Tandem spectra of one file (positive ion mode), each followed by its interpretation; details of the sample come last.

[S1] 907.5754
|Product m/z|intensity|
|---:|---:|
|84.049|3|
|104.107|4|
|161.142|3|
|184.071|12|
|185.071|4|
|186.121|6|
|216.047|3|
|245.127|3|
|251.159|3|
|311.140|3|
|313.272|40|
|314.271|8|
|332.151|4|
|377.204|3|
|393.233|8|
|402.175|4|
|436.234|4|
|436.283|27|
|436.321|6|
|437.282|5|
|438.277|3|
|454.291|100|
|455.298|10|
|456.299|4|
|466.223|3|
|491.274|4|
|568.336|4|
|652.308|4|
The ion is C42H89N2O14P2+. Likely class: Glycerophospholipids. Confidence 1.00. Retention 6.6 min.
Fragment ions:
- 454.291 = C21H45NO7P+
- 436.283 = C28H38NO3+
- 313.272 = C19H37O3+
- 104.107 = C5H14NO+

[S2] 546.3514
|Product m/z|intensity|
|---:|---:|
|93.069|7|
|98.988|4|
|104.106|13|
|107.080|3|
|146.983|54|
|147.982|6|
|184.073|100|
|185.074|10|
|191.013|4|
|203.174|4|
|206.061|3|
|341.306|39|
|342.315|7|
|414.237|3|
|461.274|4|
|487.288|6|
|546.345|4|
The ion is C26H54NNaO7P+. Likely class: Glycerophospholipids. Confidence 1.00. Retention 7.3 min.
Fragment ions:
- 546.345 = precursor
- 342.315 = C24H40N+
- 341.306 = C24H39N+•
- 146.983 = C4H4O4P+
- 104.106 = C5H14NO+
- 93.069 = C7H9+

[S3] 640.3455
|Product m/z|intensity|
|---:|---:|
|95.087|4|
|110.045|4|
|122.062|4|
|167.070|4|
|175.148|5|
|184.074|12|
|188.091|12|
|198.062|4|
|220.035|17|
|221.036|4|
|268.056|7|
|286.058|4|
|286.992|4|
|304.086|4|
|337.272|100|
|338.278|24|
The ion is C29H55NO12P+. Likely class: Glycerophospholipids. Confidence 1.00. Retention 6.1 min.
Fragment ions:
- 337.272 = C21H37O3+
- 268.056 = C8H15NO7P+
- 220.035 = C11H8O5+•
- 188.091 = C8H14NO4+
- 175.148 = C13H19+
- 167.070 = C9H11O3+
- 110.045 = C2H8NO4+

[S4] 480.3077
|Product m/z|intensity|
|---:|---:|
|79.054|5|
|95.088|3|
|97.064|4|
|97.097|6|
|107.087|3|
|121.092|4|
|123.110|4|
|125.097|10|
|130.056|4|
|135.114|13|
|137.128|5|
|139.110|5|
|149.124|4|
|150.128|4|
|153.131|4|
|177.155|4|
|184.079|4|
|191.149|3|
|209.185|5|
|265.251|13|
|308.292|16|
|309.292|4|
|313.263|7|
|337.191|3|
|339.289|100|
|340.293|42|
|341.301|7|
LPE 18:1, C23H46NO7P, [M+H]+; lysophosphatidylethanolamine by its class-specific fragments. Retention 6.6 min.
Fragment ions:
- 339.289 = C21H39O3+
- 265.251 = C18H33O+
- 150.128 = C10H16N+
- 97.064 = C6H9O+
- 79.054 = C6H7+

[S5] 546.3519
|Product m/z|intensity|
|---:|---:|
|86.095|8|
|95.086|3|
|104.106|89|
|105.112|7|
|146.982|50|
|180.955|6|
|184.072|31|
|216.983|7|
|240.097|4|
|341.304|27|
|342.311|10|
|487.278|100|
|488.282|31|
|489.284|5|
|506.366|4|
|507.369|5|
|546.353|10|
C26H54NO7P, [M+Na]+: LPC 18:0 or an isomer (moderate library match). Branching and the place of the chain on the backbone are not determined. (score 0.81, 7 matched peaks). Retention 7.3 min.
Fragment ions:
- 546.353 = precursor
- 487.278 = C23H45NaO7P+ loss of C3H9N
- 341.304 = C21H41O3+
- 146.982 = C2H5NaO4P+
- 104.106 = C5H14NO+
- 95.086 = C7H11+

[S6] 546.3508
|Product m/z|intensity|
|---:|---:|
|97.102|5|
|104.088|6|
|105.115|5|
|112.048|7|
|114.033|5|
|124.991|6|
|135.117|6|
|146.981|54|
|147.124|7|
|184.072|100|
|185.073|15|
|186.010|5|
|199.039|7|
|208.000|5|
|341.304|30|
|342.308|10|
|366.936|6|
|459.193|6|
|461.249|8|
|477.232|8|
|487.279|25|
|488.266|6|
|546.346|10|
The ion is C26H54NNaO7P+. Likely class: Glycerophospholipids. Confidence 1.00. Retention 7.2 min.
Fragment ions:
- 546.346 = precursor
- 487.279 = C23H45NaO7P+ loss of C3H9N
- 341.304 = C21H41O3+
- 146.981 = C2H5NaO4P+
- 135.117 = C10H15+
- 97.102 = C7H13+

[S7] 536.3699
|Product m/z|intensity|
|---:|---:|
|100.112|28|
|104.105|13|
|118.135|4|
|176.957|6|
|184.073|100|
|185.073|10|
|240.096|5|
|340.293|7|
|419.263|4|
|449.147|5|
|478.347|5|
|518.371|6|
Lipid: LPC 19:1 (C27H54NO7P, [M+H]+). Double-bond position and branching are not determined. Retention 7.1 min.
Fragment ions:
- 176.957 = C4H2O6P+
- 100.112 = C6H14N+

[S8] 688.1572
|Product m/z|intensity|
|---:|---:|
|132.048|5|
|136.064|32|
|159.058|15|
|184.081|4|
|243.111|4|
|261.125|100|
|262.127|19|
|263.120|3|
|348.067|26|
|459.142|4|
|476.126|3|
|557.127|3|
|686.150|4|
3'-Dephosphocoenzyme A, CC(C)(COP(=O)(O)OP(=O)(O)OCC1OC(n2cnc3c(N)ncnc32)C(O)C1O)C(O)C(=O)NCCC(=O)NCCS; C21H35N7O13P2S, [M+H]+. No standard was run. Likely class: Purine nucleotides. Confidence 0.97. Retention 2.4 min.
Ranked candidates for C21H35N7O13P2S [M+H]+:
- 3'-Dephosphocoenzyme A, CC(C)(COP(=O)(O)OP(=O)(O)OCC1OC(n2cnc3c(N)ncnc32)C(O)C1O)C(O)C(=O)NCCC(=O)NCCS (97%)
- other (3%)
Fragment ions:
- 159.058 = C6H11N2OS+
- 132.048 = C5H10NOS+ from *CCC(=O)NCCS

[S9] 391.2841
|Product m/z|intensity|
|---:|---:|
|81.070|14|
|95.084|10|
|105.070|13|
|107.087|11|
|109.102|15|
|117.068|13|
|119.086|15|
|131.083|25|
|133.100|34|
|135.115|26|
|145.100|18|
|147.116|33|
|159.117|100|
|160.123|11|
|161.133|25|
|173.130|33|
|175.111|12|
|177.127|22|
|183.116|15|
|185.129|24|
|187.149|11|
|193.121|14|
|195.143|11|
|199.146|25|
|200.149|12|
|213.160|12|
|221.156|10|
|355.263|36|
The ion is C24H39O4+. Confidence 0.99. Retention 5.1 min.
Fragment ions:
- 199.146 = C15H19+
- 193.121 = C12H17O2+
- 183.116 = C14H15+
- 177.127 = C12H17O+
- 175.111 = C12H15O+
- 161.133 = C12H17+
- 159.117 = C12H15+
- 147.116 = C11H15+
- 145.100 = C11H13+
- 133.100 = C10H13+
- 119.086 = C9H11+
- 109.102 = C8H13+
- 105.070 = C8H9+
- 81.070 = C6H9+

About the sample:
Sample origin: Mus musculus
Instrument: maXis
Treatment: antibiotics and bile acid gavage
Material: liver
Project: Antibiotic Mice Liver data
Accession: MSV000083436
